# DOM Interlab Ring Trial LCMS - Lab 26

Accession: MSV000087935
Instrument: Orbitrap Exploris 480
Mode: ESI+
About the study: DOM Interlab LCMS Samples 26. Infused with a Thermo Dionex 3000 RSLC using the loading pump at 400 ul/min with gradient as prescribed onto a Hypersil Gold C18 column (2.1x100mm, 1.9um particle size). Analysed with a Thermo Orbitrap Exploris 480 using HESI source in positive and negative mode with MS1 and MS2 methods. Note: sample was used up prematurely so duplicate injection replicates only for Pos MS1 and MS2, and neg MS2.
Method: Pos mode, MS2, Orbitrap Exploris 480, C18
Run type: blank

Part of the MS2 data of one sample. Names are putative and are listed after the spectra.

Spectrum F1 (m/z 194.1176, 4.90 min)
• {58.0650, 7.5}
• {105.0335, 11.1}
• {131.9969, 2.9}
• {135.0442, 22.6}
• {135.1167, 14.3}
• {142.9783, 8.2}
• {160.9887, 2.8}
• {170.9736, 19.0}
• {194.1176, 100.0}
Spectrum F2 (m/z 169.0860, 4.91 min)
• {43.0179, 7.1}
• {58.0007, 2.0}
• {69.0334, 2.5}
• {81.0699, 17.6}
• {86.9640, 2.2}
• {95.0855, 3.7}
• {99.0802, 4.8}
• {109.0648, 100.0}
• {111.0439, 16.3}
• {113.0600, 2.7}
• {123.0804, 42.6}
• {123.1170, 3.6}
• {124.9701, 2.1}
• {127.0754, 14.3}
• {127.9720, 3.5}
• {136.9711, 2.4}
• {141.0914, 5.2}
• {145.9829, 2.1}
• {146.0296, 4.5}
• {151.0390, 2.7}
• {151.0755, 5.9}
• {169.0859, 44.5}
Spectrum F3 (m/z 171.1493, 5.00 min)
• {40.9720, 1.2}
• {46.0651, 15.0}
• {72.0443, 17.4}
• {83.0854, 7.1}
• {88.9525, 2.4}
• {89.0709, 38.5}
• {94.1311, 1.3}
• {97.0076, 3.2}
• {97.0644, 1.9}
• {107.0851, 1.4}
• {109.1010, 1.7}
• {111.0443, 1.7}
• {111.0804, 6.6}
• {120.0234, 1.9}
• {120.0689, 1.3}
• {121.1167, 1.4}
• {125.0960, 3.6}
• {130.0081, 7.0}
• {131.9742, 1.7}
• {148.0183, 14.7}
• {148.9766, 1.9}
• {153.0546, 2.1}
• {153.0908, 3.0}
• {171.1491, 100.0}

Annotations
F1 (194.1176): Ion C11H16NO2+, likely [M+H]+ of C11H15NO2; structure open.
Assigned peaks: m/z 58.0650 C3H8N+ (C8H8O2 lost) | m/z 105.0335 C7H5O+ (C4H11NO lost) | m/z 135.0442 C8H7O2+ (C3H9N lost) | m/z 135.1167 C10H15+ (CHNO2 lost) | m/z 194.1176 C11H16NO2+ precursor
Ranked candidates for C11H15NO2 [M+H]+: 1,3-Benzodioxolylbutanamine, CCC(N)Cc1ccc2c(c1)OCO2: 0.20 | 1-(1,3-benzodioxol-4-yl)butan-2-amine, CCC(N)Cc1cccc2c1OCO2: 0.03 | CNC(C)Cc1cccc(C(=O)O)c1 (in silico): 0.03 | none of these: 0.74
F2 (169.0860): Composition C9H13O3+; not identified further. (p = 1.00).
Assigned peaks: m/z 43.0179 C2H3O+ (C7H10O2 lost) | m/z 81.0699 C6H9+ (C3H4O3 lost) | m/z 99.0802 C6H11O+ (C3H2O2 lost) | m/z 109.0648 C7H9O+ (C2H4O2 lost) | m/z 111.0439 C6H7O2+ (C3H6O lost) | m/z 127.0754 C7H11O2+ (C2H2O lost) | m/z 141.0914 C8H13O2+ (CO lost) | m/z 151.0755 C9H11O2+ (H2O lost) | m/z 169.0859 C9H13O3+ precursor
F3 (171.1493): Ion C9H19N2O+, likely [M+H]+ of C9H18N2O; structure open. (p = 0.97).
Assigned peaks: m/z 46.0651 C2H8N+ (C7H11NO lost) | m/z 72.0443 C3H6NO+ (C6H13N lost) | m/z 83.0854 C6H11+ (C3H8N2O lost) | m/z 89.0709 C3H9N2O+ (C6H10 lost) | m/z 97.0644 C6H9O+ (C3H10N2 lost) | m/z 109.1010 C8H13+ (CH6N2O lost) | m/z 111.0804 C7H11O+ (C2H8N2 lost) | m/z 125.0960 C8H13O+ (CH6N2 lost) | m/z 171.1491 C9H19N2O+ precursor
Ranked candidates for C9H18N2O [M+H]+: 3-Cyclohexyl-1,1-dimethylurea, CN(C)C(=O)NC1CCCCC1: 0.44 | none of these: 0.56
